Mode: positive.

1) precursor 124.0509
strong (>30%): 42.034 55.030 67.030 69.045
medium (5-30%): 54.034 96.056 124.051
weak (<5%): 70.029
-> C5H6N3O+; most likely C5H5N3O as [M+H]+. No structure assigned. (p = 0.99).
Peak formulas, by exact mass: m/z 124.051 precursor | m/z 96.056 C4H6N3+ (CO lost) | m/z 70.029 C3H4NO+ (C2H2N2 lost) | m/z 69.045 C3H5N2+ (C2HNO lost) | m/z 67.030 C3H3N2+ (C2H3NO lost) | m/z 55.030 C2H3N2+ (C3H3NO lost) | m/z 54.034 C3H4N+ (C2H2N2O lost) | m/z 42.034 C2H4N+ (C3H2N2O lost)

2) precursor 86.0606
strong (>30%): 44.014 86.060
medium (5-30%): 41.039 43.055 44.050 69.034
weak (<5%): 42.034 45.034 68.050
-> C4H8NO+; most likely C4H7NO as [M+H]+. No structure assigned. (p = 1.00).
Peak formulas, by exact mass: m/z 86.060 precursor | m/z 69.034 C4H5O+ (NH3 lost) | m/z 68.050 C4H6N+ (H2O lost) | m/z 44.050 C2H6N+ (C2H2O lost) | m/z 44.014 CH2NO+ (C3H6 lost) | m/z 43.055 C3H7+ (HNCO lost) | m/z 42.034 C2H4N+ (C2H4O lost) | m/z 41.039 C3H5+ (CH3NO lost)

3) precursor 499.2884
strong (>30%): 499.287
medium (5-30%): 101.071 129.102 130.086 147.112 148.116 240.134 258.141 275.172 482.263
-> C22H39N6O7+; most likely C22H38N6O7 as [M+H]+. No structure assigned. Class: Polypeptides. (p = 0.91).
Peak formulas, by exact mass: m/z 499.287 precursor | m/z 258.141 C6H20N5O6+ | m/z 240.134 C11H18N3O3+ | m/z 147.112 C6H15N2O2+ | m/z 130.086 C6H12NO2+ | m/z 129.102 C6H13N2O+ | m/z 101.071 C4H9N2O+
Ranked candidates for C22H38N6O7 [M+H]+: CC(C)CC(NC(=O)C1CCC(=O)N1)C(=O)NC(CCC(N)=O)C(=O)NC(CCCCN)C(=O)O (in silico) 9% | CCC(C)C(NC(=O)C1CCC(=O)N1)C(=O)NC(CCC(N)=O)C(=O)NC(CCCCN)C(=O)O (in silico) 8% | not listed 83%

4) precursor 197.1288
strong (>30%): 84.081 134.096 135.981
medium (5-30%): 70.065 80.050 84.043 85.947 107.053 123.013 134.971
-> C10H17N2O2+; most likely C10H16N2O2 as [M+H]+. No structure assigned. (p = 0.91).
Peak formulas, by exact mass: m/z 134.096 C9H12N+ (CH5NO2 lost) | m/z 84.081 C5H10N+ | m/z 84.043 C4H6NO+ | m/z 80.050 C5H6N+ | m/z 70.065 C4H8N+
Ranked candidates for C10H16N2O2 [M+H]+: alpha-Amino-1H-pyrrole-1-hexanoic acid, NC(CCCCn1cccc1)C(=O)O 44% | Amyclenomycin, NC1C=CC(CCC(N)C(=O)O)C=C1 4% | not listed 52%

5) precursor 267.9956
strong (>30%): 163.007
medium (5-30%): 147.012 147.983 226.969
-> No annotation.

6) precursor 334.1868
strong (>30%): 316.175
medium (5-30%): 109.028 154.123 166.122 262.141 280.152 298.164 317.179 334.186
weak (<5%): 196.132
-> C15H28NO7+; most likely C15H27NO7 as [M+H]+. No structure assigned. (p = 0.90).
Peak formulas, by exact mass: m/z 334.186 precursor | m/z 316.175 C15H26NO6+ (H2O lost) | m/z 298.164 C15H24NO5+ (2 H2O lost) | m/z 166.122 C10H16NO+ | m/z 154.123 C9H16NO+ | m/z 109.028 C6H5O2+

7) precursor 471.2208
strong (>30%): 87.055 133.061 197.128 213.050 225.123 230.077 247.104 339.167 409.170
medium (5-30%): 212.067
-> Ion formula C19H31N6O8+; adduct and structure open. Class: Polypeptides. (p = 0.99).
Peak formulas, by exact mass: m/z 409.170 C18H25N4O7+ (CH6N2O lost) | m/z 247.104 C8H15N4O5+ | m/z 230.077 C8H12N3O5+ | m/z 225.123 C11H17N2O3+ | m/z 213.050 C8H9N2O5+ | m/z 212.067 C8H10N3O4+ | m/z 197.128 C10H17N2O2+ | m/z 133.061 C4H9N2O3+ | m/z 87.055 C3H7N2O+

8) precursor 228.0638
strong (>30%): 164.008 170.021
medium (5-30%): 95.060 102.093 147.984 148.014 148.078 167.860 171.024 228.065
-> No annotation.

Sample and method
Organism or sample type: Homo sapiens
Acquired on: 6545 Q-TOF LC/MS
Study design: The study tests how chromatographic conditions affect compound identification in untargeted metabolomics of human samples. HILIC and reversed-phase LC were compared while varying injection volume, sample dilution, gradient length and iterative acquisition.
Dose: 20 uL injection
Title: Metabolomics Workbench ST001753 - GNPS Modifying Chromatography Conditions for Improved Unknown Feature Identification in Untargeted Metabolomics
